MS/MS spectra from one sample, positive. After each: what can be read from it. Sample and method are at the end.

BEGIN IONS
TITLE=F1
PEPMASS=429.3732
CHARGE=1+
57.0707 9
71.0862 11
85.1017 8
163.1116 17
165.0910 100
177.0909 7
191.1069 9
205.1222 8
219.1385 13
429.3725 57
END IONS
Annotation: Ion formula C29H49O2+; adduct and structure open. Confidence 0.99. tR 54 s.
Peak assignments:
m/z 57.0707 C4H9+
m/z 71.0862 C5H11+
m/z 85.1017 C6H13+
m/z 163.1116 C11H15O+
m/z 165.0910 C10H13O2+
m/z 177.0909 C11H13O2+
m/z 191.1069 C12H15O2+
m/z 205.1222 C13H17O2+
m/z 219.1385 C14H19O2+
m/z 429.3725 C29H49O2+ precursor

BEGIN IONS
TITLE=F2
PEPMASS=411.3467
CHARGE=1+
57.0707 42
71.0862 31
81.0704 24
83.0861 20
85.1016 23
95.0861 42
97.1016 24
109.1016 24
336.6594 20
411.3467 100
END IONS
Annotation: C25H47O4+ fits the precursor and fragments; [M+H]+ of C25H46O4. Structure not assigned. tR 63 s.
Peak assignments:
m/z 57.0707 C4H9+
m/z 71.0862 C5H11+
m/z 81.0704 C6H9+
m/z 83.0861 C6H11+
m/z 85.1016 C6H13+
m/z 95.0861 C7H11+
m/z 97.1016 C7H13+
m/z 109.1016 C8H13+
m/z 411.3467 C25H47O4+ precursor

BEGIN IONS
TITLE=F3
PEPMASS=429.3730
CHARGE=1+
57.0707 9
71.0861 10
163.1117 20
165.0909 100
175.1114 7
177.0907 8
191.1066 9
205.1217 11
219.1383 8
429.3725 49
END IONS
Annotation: Ion formula C29H49O2+; adduct and structure open. Confidence 0.99. tR 48 s.
Possible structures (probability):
Cc1c(C)c2c(c(C)c1O)C=CC(C)(CCCC(C)CCCC(C)CCCC(C)C)O2 as [M+H]+, p=0.12
Tocopherylquinone, CC1=C(C)C(=O)C(CCC(C)(O)CCCC(C)CCCC(C)CCCC(C)C)=C(C)C1=O as [M+H-H2O]+, p=0.09
Cc1c(C)c2c(c(C)c1O)CCC(C)(CCCC(C)CCCC(C)CCCC(C)(C)O)O2 as [M+H-H2O]+, p=0.04
13-hydroxy-alpha-tocopherol, Cc1c(C)c2c(c(C)c1O)CCC(C)(CCCC(C)CCCC(C)CCCC(C)CO)O2 as [M+H-H2O]+, p=0.03
none of these, p=0.72
Peak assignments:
m/z 57.0707 C4H9+
m/z 71.0861 C5H11+
m/z 163.1117 C11H15O+
m/z 165.0909 C10H13O2+
m/z 175.1114 C12H15O+
m/z 177.0907 C11H13O2+
m/z 191.1066 C12H15O2+
m/z 205.1217 C13H17O2+
m/z 219.1383 C14H19O2+
m/z 429.3725 C29H49O2+ precursor

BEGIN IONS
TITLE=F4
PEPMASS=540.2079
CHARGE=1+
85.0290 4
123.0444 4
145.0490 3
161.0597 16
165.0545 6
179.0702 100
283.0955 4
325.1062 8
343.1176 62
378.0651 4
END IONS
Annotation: Likely formula C25H30O12 ([M+NH4]+, ion C25H34NO12+). Confidence 0.99. tR 210 s.
Peak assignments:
m/z 161.0597 C10H9O2+
m/z 165.0545 C9H9O3+
m/z 179.0702 C10H11O3+
m/z 343.1176 C19H19O6+
m/z 378.0651 C13H16NO12+

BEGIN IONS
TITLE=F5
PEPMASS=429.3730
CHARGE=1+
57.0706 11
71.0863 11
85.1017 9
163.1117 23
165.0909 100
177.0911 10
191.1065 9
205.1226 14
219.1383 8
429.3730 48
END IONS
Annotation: Ion formula C29H49O2+; adduct and structure open. Confidence 0.99. tR 44 s.
Peak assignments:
m/z 57.0706 C4H9+
m/z 71.0863 C5H11+
m/z 85.1017 C6H13+
m/z 163.1117 C11H15O+
m/z 165.0909 C10H13O2+
m/z 177.0911 C11H13O2+
m/z 191.1065 C12H15O2+
m/z 205.1226 C13H17O2+
m/z 219.1383 C14H19O2+
m/z 429.3730 C29H49O2+ precursor

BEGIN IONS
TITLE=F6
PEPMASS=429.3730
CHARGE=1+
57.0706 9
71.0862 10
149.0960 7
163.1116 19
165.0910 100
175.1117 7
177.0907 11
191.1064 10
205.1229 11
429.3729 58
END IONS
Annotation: Ion formula C29H49O2+; adduct and structure open. Class: Prenol lipids. Confidence 0.98. tR 56 s.
Peak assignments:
m/z 57.0706 C4H9+
m/z 71.0862 C5H11+
m/z 149.0960 C10H13O+
m/z 163.1116 C11H15O+
m/z 165.0910 C10H13O2+
m/z 175.1117 C12H15O+
m/z 177.0907 C11H13O2+
m/z 191.1064 C12H15O2+
m/z 205.1229 C13H17O2+
m/z 429.3729 C29H49O2+ precursor

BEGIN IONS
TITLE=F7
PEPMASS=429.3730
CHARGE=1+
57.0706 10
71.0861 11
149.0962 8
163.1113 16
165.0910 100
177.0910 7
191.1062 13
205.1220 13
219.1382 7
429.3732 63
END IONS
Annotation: Ion formula C29H49O2+; adduct and structure open. Confidence 0.99. tR 41 s.
Possible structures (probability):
Cc1c(C)c2c(c(C)c1O)C=CC(C)(CCCC(C)CCCC(C)CCCC(C)C)O2 as [M+H]+, p=0.12
Tocopherylquinone, CC1=C(C)C(=O)C(CCC(C)(O)CCCC(C)CCCC(C)CCCC(C)C)=C(C)C1=O as [M+H-H2O]+, p=0.09
Cc1c(C)c2c(c(C)c1O)CCC(C)(CCCC(C)CCCC(C)CCCC(C)(C)O)O2 as [M+H-H2O]+, p=0.04
13-hydroxy-alpha-tocopherol, Cc1c(C)c2c(c(C)c1O)CCC(C)(CCCC(C)CCCC(C)CCCC(C)CO)O2 as [M+H-H2O]+, p=0.03
none of these, p=0.72
Peak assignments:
m/z 57.0706 C4H9+
m/z 71.0861 C5H11+
m/z 149.0962 C10H13O+
m/z 163.1113 C11H15O+
m/z 165.0910 C10H13O2+
m/z 177.0910 C11H13O2+
m/z 191.1062 C12H15O2+
m/z 205.1220 C13H17O2+
m/z 219.1382 C14H19O2+
m/z 429.3732 C29H49O2+ precursor

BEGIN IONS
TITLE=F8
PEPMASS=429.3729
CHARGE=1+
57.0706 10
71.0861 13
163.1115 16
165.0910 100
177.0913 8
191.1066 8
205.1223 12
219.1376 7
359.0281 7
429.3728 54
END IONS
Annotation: Ion formula C29H49O2+; adduct and structure open. Confidence 0.99. tR 44 s.
Possible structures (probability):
Cc1c(C)c2c(c(C)c1O)C=CC(C)(CCCC(C)CCCC(C)CCCC(C)C)O2 as [M+H]+, p=0.12
Tocopherylquinone, CC1=C(C)C(=O)C(CCC(C)(O)CCCC(C)CCCC(C)CCCC(C)C)=C(C)C1=O as [M+H-H2O]+, p=0.09
Cc1c(C)c2c(c(C)c1O)CCC(C)(CCCC(C)CCCC(C)CCCC(C)(C)O)O2 as [M+H-H2O]+, p=0.04
13-hydroxy-alpha-tocopherol, Cc1c(C)c2c(c(C)c1O)CCC(C)(CCCC(C)CCCC(C)CCCC(C)CO)O2 as [M+H-H2O]+, p=0.03
none of these, p=0.72
Peak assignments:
m/z 57.0706 C4H9+
m/z 71.0861 C5H11+
m/z 163.1115 C11H15O+
m/z 165.0910 C10H13O2+
m/z 177.0913 C11H13O2+
m/z 191.1066 C12H15O2+
m/z 205.1223 C13H17O2+
m/z 219.1376 C14H19O2+
m/z 429.3728 C29H49O2+ precursor

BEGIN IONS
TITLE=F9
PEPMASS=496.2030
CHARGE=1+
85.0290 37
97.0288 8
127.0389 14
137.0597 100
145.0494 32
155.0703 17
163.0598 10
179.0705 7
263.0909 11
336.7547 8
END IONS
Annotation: Likely formula C20H30O13 ([M+NH4]+, ion C20H34NO13+). Class: Organooxygen compounds. Confidence 0.99. tR 144 s.
Peak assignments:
m/z 85.0290 C4H5O2+
m/z 97.0288 C5H5O2+
m/z 127.0389 C6H7O3+
m/z 137.0597 C8H9O2+
m/z 145.0494 C6H9O4+
m/z 155.0703 C8H11O3+
m/z 163.0598 C6H11O5+
m/z 179.0705 C10H11O3+
m/z 263.0909 C14H15O5+

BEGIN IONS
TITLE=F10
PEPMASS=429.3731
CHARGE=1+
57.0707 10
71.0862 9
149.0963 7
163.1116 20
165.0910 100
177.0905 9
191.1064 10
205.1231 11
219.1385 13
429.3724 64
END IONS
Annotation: Ion formula C29H49O2+; adduct and structure open. Confidence 0.95. tR 55 s.
Peak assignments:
m/z 57.0707 C4H9+
m/z 71.0862 C5H11+
m/z 149.0963 C10H13O+
m/z 163.1116 C11H15O+
m/z 165.0910 C10H13O2+
m/z 177.0905 C11H13O2+
m/z 191.1064 C12H15O2+
m/z 205.1231 C13H17O2+
m/z 219.1385 C14H19O2+
m/z 429.3724 C29H49O2+ precursor

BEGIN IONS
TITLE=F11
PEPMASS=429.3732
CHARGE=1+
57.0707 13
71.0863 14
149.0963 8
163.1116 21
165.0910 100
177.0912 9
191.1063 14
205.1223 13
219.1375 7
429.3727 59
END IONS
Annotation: Ion formula C29H49O2+; adduct and structure open. Class: Prenol lipids. Confidence 0.99. tR 54 s.
Possible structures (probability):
Cc1c(C)c2c(c(C)c1O)C=CC(C)(CCCC(C)CCCC(C)CCCC(C)C)O2 as [M+H]+, p=0.12
Tocopherylquinone, CC1=C(C)C(=O)C(CCC(C)(O)CCCC(C)CCCC(C)CCCC(C)C)=C(C)C1=O as [M+H-H2O]+, p=0.09
Cc1c(C)c2c(c(C)c1O)CCC(C)(CCCC(C)CCCC(C)CCCC(C)(C)O)O2 as [M+H-H2O]+, p=0.04
13-hydroxy-alpha-tocopherol, Cc1c(C)c2c(c(C)c1O)CCC(C)(CCCC(C)CCCC(C)CCCC(C)CO)O2 as [M+H-H2O]+, p=0.03
none of these, p=0.72
Peak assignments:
m/z 57.0707 C4H9+
m/z 71.0863 C5H11+
m/z 149.0963 C10H13O+
m/z 163.1116 C11H15O+
m/z 165.0910 C10H13O2+
m/z 177.0912 C11H13O2+
m/z 191.1063 C12H15O2+
m/z 205.1223 C13H17O2+
m/z 219.1375 C14H19O2+
m/z 429.3727 C29H49O2+ precursor

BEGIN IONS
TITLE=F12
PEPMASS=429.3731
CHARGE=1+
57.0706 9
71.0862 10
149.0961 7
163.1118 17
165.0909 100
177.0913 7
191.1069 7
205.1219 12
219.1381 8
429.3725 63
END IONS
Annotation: Ion formula C29H49O2+; adduct and structure open. Confidence 0.99. tR 40 s.
Peak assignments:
m/z 57.0706 C4H9+
m/z 71.0862 C5H11+
m/z 149.0961 C10H13O+
m/z 163.1118 C11H15O+
m/z 165.0909 C10H13O2+
m/z 177.0913 C11H13O2+
m/z 191.1069 C12H15O2+
m/z 205.1219 C13H17O2+
m/z 219.1381 C14H19O2+
m/z 429.3725 C29H49O2+ precursor

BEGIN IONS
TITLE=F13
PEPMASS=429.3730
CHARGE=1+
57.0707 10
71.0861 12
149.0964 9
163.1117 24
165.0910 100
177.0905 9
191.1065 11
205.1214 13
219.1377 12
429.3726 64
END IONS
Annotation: Ion formula C29H49O2+; adduct and structure open. Class: Prenol lipids. Confidence 0.99. tR 47 s.
Possible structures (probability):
Cc1c(C)c2c(c(C)c1O)C=CC(C)(CCCC(C)CCCC(C)CCCC(C)C)O2 as [M+H]+, p=0.12
Tocopherylquinone, CC1=C(C)C(=O)C(CCC(C)(O)CCCC(C)CCCC(C)CCCC(C)C)=C(C)C1=O as [M+H-H2O]+, p=0.09
Cc1c(C)c2c(c(C)c1O)CCC(C)(CCCC(C)CCCC(C)CCCC(C)(C)O)O2 as [M+H-H2O]+, p=0.04
13-hydroxy-alpha-tocopherol, Cc1c(C)c2c(c(C)c1O)CCC(C)(CCCC(C)CCCC(C)CCCC(C)CO)O2 as [M+H-H2O]+, p=0.03
none of these, p=0.72
Peak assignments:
m/z 57.0707 C4H9+
m/z 71.0861 C5H11+
m/z 149.0964 C10H13O+
m/z 163.1117 C11H15O+
m/z 165.0910 C10H13O2+
m/z 177.0905 C11H13O2+
m/z 191.1065 C12H15O2+
m/z 205.1214 C13H17O2+
m/z 219.1377 C14H19O2+
m/z 429.3726 C29H49O2+ precursor

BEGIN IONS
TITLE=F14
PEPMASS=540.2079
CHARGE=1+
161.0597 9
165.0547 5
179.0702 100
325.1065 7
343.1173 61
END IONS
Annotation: Likely formula C25H30O12 ([M+NH4]+, ion C25H34NO12+). Confidence 0.99. tR 209 s.
Peak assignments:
m/z 161.0597 C10H9O2+
m/z 165.0547 C9H9O3+
m/z 179.0702 C10H11O3+
m/z 343.1173 C19H19O6+

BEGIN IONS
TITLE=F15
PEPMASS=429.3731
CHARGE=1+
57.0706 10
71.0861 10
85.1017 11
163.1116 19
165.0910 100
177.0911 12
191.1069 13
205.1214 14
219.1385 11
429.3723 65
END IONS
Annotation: Ion formula C29H49O2+; adduct and structure open. Confidence 0.99. tR 52 s.
Peak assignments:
m/z 57.0706 C4H9+
m/z 71.0861 C5H11+
m/z 85.1017 C6H13+
m/z 163.1116 C11H15O+
m/z 165.0910 C10H13O2+
m/z 177.0911 C11H13O2+
m/z 191.1069 C12H15O2+
m/z 205.1214 C13H17O2+
m/z 219.1385 C14H19O2+
m/z 429.3723 C29H49O2+ precursor

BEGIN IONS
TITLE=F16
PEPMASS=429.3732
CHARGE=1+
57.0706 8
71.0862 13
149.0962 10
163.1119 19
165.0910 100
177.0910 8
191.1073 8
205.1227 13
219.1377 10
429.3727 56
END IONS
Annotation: Ion formula C29H49O2+; adduct and structure open. Confidence 0.99. tR 46 s.
Possible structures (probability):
Cc1c(C)c2c(c(C)c1O)C=CC(C)(CCCC(C)CCCC(C)CCCC(C)C)O2 as [M+H]+, p=0.12
Tocopherylquinone, CC1=C(C)C(=O)C(CCC(C)(O)CCCC(C)CCCC(C)CCCC(C)C)=C(C)C1=O as [M+H-H2O]+, p=0.09
Cc1c(C)c2c(c(C)c1O)CCC(C)(CCCC(C)CCCC(C)CCCC(C)(C)O)O2 as [M+H-H2O]+, p=0.04
13-hydroxy-alpha-tocopherol, Cc1c(C)c2c(c(C)c1O)CCC(C)(CCCC(C)CCCC(C)CCCC(C)CO)O2 as [M+H-H2O]+, p=0.03
none of these, p=0.72
Peak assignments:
m/z 57.0706 C4H9+
m/z 71.0862 C5H11+
m/z 149.0962 C10H13O+
m/z 163.1119 C11H15O+
m/z 165.0910 C10H13O2+
m/z 177.0910 C11H13O2+
m/z 191.1073 C12H15O2+
m/z 205.1227 C13H17O2+
m/z 219.1377 C14H19O2+
m/z 429.3727 C29H49O2+ precursor

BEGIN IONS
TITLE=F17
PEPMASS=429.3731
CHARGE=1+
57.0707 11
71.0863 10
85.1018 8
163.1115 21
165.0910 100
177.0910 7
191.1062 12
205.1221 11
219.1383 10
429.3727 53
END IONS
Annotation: Ion formula C29H49O2+; adduct and structure open. Class: Prenol lipids. Confidence 0.99. tR 51 s.
Possible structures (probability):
Cc1c(C)c2c(c(C)c1O)C=CC(C)(CCCC(C)CCCC(C)CCCC(C)C)O2 as [M+H]+, p=0.12
Tocopherylquinone, CC1=C(C)C(=O)C(CCC(C)(O)CCCC(C)CCCC(C)CCCC(C)C)=C(C)C1=O as [M+H-H2O]+, p=0.09
Cc1c(C)c2c(c(C)c1O)CCC(C)(CCCC(C)CCCC(C)CCCC(C)(C)O)O2 as [M+H-H2O]+, p=0.04
13-hydroxy-alpha-tocopherol, Cc1c(C)c2c(c(C)c1O)CCC(C)(CCCC(C)CCCC(C)CCCC(C)CO)O2 as [M+H-H2O]+, p=0.03
none of these, p=0.72
Peak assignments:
m/z 57.0707 C4H9+
m/z 71.0863 C5H11+
m/z 85.1018 C6H13+
m/z 163.1115 C11H15O+
m/z 165.0910 C10H13O2+
m/z 177.0910 C11H13O2+
m/z 191.1062 C12H15O2+
m/z 205.1221 C13H17O2+
m/z 219.1383 C14H19O2+
m/z 429.3727 C29H49O2+ precursor

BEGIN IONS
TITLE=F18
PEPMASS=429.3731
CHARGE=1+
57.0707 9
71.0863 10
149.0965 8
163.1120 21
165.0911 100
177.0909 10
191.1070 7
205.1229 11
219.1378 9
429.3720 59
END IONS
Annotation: Ion formula C29H49O2+; adduct and structure open. Class: Prenol lipids. Confidence 0.99. tR 50 s.
Peak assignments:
m/z 57.0707 C4H9+
m/z 71.0863 C5H11+
m/z 149.0965 C10H13O+
m/z 163.1120 C11H15O+
m/z 165.0911 C10H13O2+
m/z 177.0909 C11H13O2+
m/z 191.1070 C12H15O2+
m/z 205.1229 C13H17O2+
m/z 219.1378 C14H19O2+
m/z 429.3720 C29H49O2+ precursor

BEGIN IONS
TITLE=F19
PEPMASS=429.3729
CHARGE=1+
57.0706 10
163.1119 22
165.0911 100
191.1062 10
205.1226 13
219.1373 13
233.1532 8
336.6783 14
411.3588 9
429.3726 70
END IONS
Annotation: Ion formula C29H49O2+; adduct and structure open. Confidence 0.98. tR 61 s.
Peak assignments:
m/z 57.0706 C4H9+
m/z 163.1119 C11H15O+
m/z 165.0911 C10H13O2+
m/z 191.1062 C12H15O2+
m/z 205.1226 C13H17O2+
m/z 219.1373 C14H19O2+
m/z 233.1532 C15H21O2+
m/z 429.3726 C29H49O2+ precursor

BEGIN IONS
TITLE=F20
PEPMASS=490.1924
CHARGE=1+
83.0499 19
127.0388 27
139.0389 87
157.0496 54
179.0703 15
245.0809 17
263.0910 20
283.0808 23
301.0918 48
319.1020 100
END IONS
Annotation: Likely formula C21H28O12 ([M+NH4]+, ion C21H32NO12+). Confidence 0.99. tR 195 s.
Peak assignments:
m/z 83.0499 C5H7O+
m/z 127.0388 C6H7O3+
m/z 139.0389 C7H7O3+
m/z 157.0496 C7H9O4+
m/z 179.0703 C10H11O3+
m/z 245.0809 C14H13O4+
m/z 263.0910 C14H15O5+
m/z 283.0808 C13H15O7+
m/z 301.0918 C13H17O8+
m/z 319.1020 C13H19O9+

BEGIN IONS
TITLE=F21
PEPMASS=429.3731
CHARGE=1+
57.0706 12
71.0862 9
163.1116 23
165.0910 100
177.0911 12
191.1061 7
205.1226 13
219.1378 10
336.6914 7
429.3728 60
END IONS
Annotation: Ion formula C29H49O2+; adduct and structure open. Confidence 0.99. tR 49 s.
Possible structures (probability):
Cc1c(C)c2c(c(C)c1O)C=CC(C)(CCCC(C)CCCC(C)CCCC(C)C)O2 as [M+H]+, p=0.12
Tocopherylquinone, CC1=C(C)C(=O)C(CCC(C)(O)CCCC(C)CCCC(C)CCCC(C)C)=C(C)C1=O as [M+H-H2O]+, p=0.09
Cc1c(C)c2c(c(C)c1O)CCC(C)(CCCC(C)CCCC(C)CCCC(C)(C)O)O2 as [M+H-H2O]+, p=0.04
13-hydroxy-alpha-tocopherol, Cc1c(C)c2c(c(C)c1O)CCC(C)(CCCC(C)CCCC(C)CCCC(C)CO)O2 as [M+H-H2O]+, p=0.03
none of these, p=0.72
Peak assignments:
m/z 57.0706 C4H9+
m/z 71.0862 C5H11+
m/z 163.1116 C11H15O+
m/z 165.0910 C10H13O2+
m/z 177.0911 C11H13O2+
m/z 191.1061 C12H15O2+
m/z 205.1226 C13H17O2+
m/z 219.1378 C14H19O2+
m/z 429.3728 C29H49O2+ precursor

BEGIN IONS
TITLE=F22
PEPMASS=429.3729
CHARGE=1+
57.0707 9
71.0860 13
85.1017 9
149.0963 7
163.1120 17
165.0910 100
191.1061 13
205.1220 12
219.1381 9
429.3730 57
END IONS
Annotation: Ion formula C29H49O2+; adduct and structure open. Class: Prenol lipids. Confidence 0.99. tR 57 s.
Peak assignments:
m/z 57.0707 C4H9+
m/z 71.0860 C5H11+
m/z 85.1017 C6H13+
m/z 149.0963 C10H13O+
m/z 163.1120 C11H15O+
m/z 165.0910 C10H13O2+
m/z 191.1061 C12H15O2+
m/z 205.1220 C13H17O2+
m/z 219.1381 C14H19O2+
m/z 429.3730 C29H49O2+ precursor

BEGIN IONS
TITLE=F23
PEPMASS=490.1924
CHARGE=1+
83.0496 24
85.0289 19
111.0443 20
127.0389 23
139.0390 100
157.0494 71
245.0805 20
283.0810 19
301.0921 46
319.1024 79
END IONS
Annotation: Likely formula C21H28O12 ([M+NH4]+, ion C21H32NO12+). Class: Organooxygen compounds. Confidence 0.99. tR 193 s.
Peak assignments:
m/z 83.0496 C5H7O+
m/z 85.0289 C4H5O2+
m/z 111.0443 C6H7O2+
m/z 127.0389 C6H7O3+
m/z 139.0390 C7H7O3+
m/z 157.0494 C7H9O4+
m/z 245.0805 C14H13O4+
m/z 283.0810 C13H15O7+
m/z 301.0921 C13H17O8+
m/z 319.1024 C13H19O9+

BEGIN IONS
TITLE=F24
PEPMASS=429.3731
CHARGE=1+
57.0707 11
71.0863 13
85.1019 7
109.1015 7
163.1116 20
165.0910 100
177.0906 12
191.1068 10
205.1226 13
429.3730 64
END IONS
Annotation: Ion formula C29H49O2+; adduct and structure open. Confidence 0.99. tR 51 s.
Possible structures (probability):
Cc1c(C)c2c(c(C)c1O)C=CC(C)(CCCC(C)CCCC(C)CCCC(C)C)O2 as [M+H]+, p=0.12
Tocopherylquinone, CC1=C(C)C(=O)C(CCC(C)(O)CCCC(C)CCCC(C)CCCC(C)C)=C(C)C1=O as [M+H-H2O]+, p=0.09
Cc1c(C)c2c(c(C)c1O)CCC(C)(CCCC(C)CCCC(C)CCCC(C)(C)O)O2 as [M+H-H2O]+, p=0.04
13-hydroxy-alpha-tocopherol, Cc1c(C)c2c(c(C)c1O)CCC(C)(CCCC(C)CCCC(C)CCCC(C)CO)O2 as [M+H-H2O]+, p=0.03
none of these, p=0.72
Peak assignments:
m/z 57.0707 C4H9+
m/z 71.0863 C5H11+
m/z 85.1019 C6H13+
m/z 109.1015 C8H13+
m/z 163.1116 C11H15O+
m/z 165.0910 C10H13O2+
m/z 177.0906 C11H13O2+
m/z 191.1068 C12H15O2+
m/z 205.1226 C13H17O2+
m/z 429.3730 C29H49O2+ precursor

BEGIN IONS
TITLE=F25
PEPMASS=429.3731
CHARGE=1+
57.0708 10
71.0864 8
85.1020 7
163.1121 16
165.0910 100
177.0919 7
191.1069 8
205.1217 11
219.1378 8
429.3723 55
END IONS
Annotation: Ion formula C29H49O2+; adduct and structure open. Confidence 0.99. tR 41 s.
Peak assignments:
m/z 57.0708 C4H9+
m/z 71.0864 C5H11+
m/z 85.1020 C6H13+
m/z 163.1121 C11H15O+
m/z 165.0910 C10H13O2+
m/z 177.0919 C11H13O2+
m/z 191.1069 C12H15O2+
m/z 205.1217 C13H17O2+
m/z 219.1378 C14H19O2+
m/z 429.3723 C29H49O2+ precursor

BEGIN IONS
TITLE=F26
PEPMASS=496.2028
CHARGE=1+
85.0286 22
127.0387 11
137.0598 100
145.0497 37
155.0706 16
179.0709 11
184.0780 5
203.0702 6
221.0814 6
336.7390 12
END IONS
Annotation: Likely formula C20H30O13 ([M+NH4]+, ion C20H34NO13+). Confidence 0.97. tR 146 s.
Peak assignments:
m/z 85.0286 C4H5O2+
m/z 127.0387 C6H7O3+
m/z 137.0598 C8H9O2+
m/z 145.0497 C6H9O4+
m/z 155.0706 C8H11O3+
m/z 179.0709 C10H11O3+
m/z 203.0702 C12H11O3+
m/z 221.0814 C12H13O4+

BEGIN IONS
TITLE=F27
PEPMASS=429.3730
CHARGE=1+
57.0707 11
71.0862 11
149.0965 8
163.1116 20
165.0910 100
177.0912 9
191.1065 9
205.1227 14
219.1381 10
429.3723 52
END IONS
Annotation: Ion formula C29H49O2+; adduct and structure open. Class: Prenol lipids. Confidence 0.99. tR 58 s.
Peak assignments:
m/z 57.0707 C4H9+
m/z 71.0862 C5H11+
m/z 149.0965 C10H13O+
m/z 163.1116 C11H15O+
m/z 165.0910 C10H13O2+
m/z 177.0912 C11H13O2+
m/z 191.1065 C12H15O2+
m/z 205.1227 C13H17O2+
m/z 219.1381 C14H19O2+
m/z 429.3723 C29H49O2+ precursor

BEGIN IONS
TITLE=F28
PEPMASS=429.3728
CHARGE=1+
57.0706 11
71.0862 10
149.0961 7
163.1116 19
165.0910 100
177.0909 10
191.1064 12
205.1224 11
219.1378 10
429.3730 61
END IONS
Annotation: Ion formula C29H49O2+; adduct and structure open. Confidence 0.99. tR 59 s.
Peak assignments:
m/z 57.0706 C4H9+
m/z 71.0862 C5H11+
m/z 149.0961 C10H13O+
m/z 163.1116 C11H15O+
m/z 165.0910 C10H13O2+
m/z 177.0909 C11H13O2+
m/z 191.1064 C12H15O2+
m/z 205.1224 C13H17O2+
m/z 219.1378 C14H19O2+
m/z 429.3730 C29H49O2+ precursor

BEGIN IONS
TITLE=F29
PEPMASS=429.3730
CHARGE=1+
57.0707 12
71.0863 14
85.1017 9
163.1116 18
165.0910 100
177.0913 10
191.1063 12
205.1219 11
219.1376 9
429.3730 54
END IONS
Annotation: Ion formula C29H49O2+; adduct and structure open. Confidence 0.99. tR 57 s.
Peak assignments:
m/z 57.0707 C4H9+
m/z 71.0863 C5H11+
m/z 85.1017 C6H13+
m/z 163.1116 C11H15O+
m/z 165.0910 C10H13O2+
m/z 177.0913 C11H13O2+
m/z 191.1063 C12H15O2+
m/z 205.1219 C13H17O2+
m/z 219.1376 C14H19O2+
m/z 429.3730 C29H49O2+ precursor

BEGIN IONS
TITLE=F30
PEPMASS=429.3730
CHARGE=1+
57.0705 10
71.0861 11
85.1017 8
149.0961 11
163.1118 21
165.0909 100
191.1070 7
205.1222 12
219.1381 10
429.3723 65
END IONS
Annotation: Ion formula C29H49O2+; adduct and structure open. Confidence 0.99. tR 42 s.
Possible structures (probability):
Cc1c(C)c2c(c(C)c1O)C=CC(C)(CCCC(C)CCCC(C)CCCC(C)C)O2 as [M+H]+, p=0.12
Tocopherylquinone, CC1=C(C)C(=O)C(CCC(C)(O)CCCC(C)CCCC(C)CCCC(C)C)=C(C)C1=O as [M+H-H2O]+, p=0.09
Cc1c(C)c2c(c(C)c1O)CCC(C)(CCCC(C)CCCC(C)CCCC(C)(C)O)O2 as [M+H-H2O]+, p=0.04
13-hydroxy-alpha-tocopherol, Cc1c(C)c2c(c(C)c1O)CCC(C)(CCCC(C)CCCC(C)CCCC(C)CO)O2 as [M+H-H2O]+, p=0.03
none of these, p=0.72
Peak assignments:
m/z 57.0705 C4H9+
m/z 71.0861 C5H11+
m/z 85.1017 C6H13+
m/z 149.0961 C10H13O+
m/z 163.1118 C11H15O+
m/z 165.0909 C10H13O2+
m/z 191.1070 C12H15O2+
m/z 205.1222 C13H17O2+
m/z 219.1381 C14H19O2+
m/z 429.3723 C29H49O2+ precursor

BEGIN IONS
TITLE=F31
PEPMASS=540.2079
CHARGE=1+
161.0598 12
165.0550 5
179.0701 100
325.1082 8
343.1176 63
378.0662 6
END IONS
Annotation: Likely formula C25H30O12 ([M+NH4]+, ion C25H34NO12+). Confidence 0.99. tR 209 s.
Peak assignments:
m/z 161.0598 C10H9O2+
m/z 165.0550 C9H9O3+
m/z 179.0701 C10H11O3+
m/z 343.1176 C19H19O6+
m/z 378.0662 C13H16NO12+

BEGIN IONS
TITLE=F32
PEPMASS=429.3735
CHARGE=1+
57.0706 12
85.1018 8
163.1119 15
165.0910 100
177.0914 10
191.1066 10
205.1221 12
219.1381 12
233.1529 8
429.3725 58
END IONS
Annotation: Ion formula C29H49O2+; adduct and structure open. Confidence 0.98. tR 60 s.
Peak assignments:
m/z 57.0706 C4H9+
m/z 85.1018 C6H13+
m/z 163.1119 C11H15O+
m/z 165.0910 C10H13O2+
m/z 177.0914 C11H13O2+
m/z 191.1066 C12H15O2+
m/z 205.1221 C13H17O2+
m/z 219.1381 C14H19O2+
m/z 233.1529 C15H21O2+
m/z 429.3725 C29H49O2+ precursor

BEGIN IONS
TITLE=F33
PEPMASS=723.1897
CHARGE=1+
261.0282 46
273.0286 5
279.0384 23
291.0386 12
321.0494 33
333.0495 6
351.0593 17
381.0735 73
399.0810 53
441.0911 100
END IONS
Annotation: The ion is best explained as C21H44N2O21PS+. tR 111 s.
Peak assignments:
m/z 399.0810 C10H23O14S+
m/z 441.0911 C12H25O15S+

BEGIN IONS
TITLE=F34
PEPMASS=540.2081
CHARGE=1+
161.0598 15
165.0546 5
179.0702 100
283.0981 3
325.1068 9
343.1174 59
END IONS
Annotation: Likely formula C25H30O12 ([M+NH4]+, ion C25H34NO12+). Confidence 0.99. tR 212 s.
Peak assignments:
m/z 161.0598 C10H9O2+
m/z 165.0546 C9H9O3+
m/z 179.0702 C10H11O3+
m/z 343.1174 C19H19O6+

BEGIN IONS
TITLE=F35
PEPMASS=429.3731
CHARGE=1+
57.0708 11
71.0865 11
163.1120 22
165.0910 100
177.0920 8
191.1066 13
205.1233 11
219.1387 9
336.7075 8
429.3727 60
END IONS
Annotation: Ion formula C29H49O2+; adduct and structure open. Class: Prenol lipids. Confidence 0.99. tR 43 s.
Peak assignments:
m/z 57.0708 C4H9+
m/z 71.0865 C5H11+
m/z 163.1120 C11H15O+
m/z 165.0910 C10H13O2+
m/z 177.0920 C11H13O2+
m/z 191.1066 C12H15O2+
m/z 205.1233 C13H17O2+
m/z 219.1387 C14H19O2+
m/z 429.3727 C29H49O2+ precursor

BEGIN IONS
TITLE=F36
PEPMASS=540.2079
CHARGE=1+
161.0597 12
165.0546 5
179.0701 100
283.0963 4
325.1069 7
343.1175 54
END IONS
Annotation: Likely formula C25H30O12 ([M+NH4]+, ion C25H34NO12+). Confidence 0.99. tR 211 s.
Peak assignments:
m/z 161.0597 C10H9O2+
m/z 165.0546 C9H9O3+
m/z 179.0701 C10H11O3+
m/z 343.1175 C19H19O6+

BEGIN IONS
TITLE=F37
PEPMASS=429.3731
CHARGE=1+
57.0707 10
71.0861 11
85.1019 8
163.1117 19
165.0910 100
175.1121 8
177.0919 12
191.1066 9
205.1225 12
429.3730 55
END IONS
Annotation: Ion formula C29H49O2+; adduct and structure open. Confidence 0.98. tR 53 s.
Peak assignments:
m/z 57.0707 C4H9+
m/z 71.0861 C5H11+
m/z 85.1019 C6H13+
m/z 163.1117 C11H15O+
m/z 165.0910 C10H13O2+
m/z 175.1121 C12H15O+
m/z 177.0919 C11H13O2+
m/z 191.1066 C12H15O2+
m/z 205.1225 C13H17O2+
m/z 429.3730 C29H49O2+ precursor

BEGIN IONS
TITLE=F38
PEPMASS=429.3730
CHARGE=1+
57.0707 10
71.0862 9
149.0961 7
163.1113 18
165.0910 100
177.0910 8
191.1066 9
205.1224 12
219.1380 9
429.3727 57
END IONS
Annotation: Ion formula C29H49O2+; adduct and structure open. Confidence 0.99. tR 48 s.
Peak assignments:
m/z 57.0707 C4H9+
m/z 71.0862 C5H11+
m/z 149.0961 C10H13O+
m/z 163.1113 C11H15O+
m/z 165.0910 C10H13O2+
m/z 177.0910 C11H13O2+
m/z 191.1066 C12H15O2+
m/z 205.1224 C13H17O2+
m/z 219.1380 C14H19O2+
m/z 429.3727 C29H49O2+ precursor

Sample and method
Species: Cochliostema odoratissimum
Mass spectrometer: Orbitrap Fusion
Setting: botanical garden, adult live plants
Material: leaf
Study: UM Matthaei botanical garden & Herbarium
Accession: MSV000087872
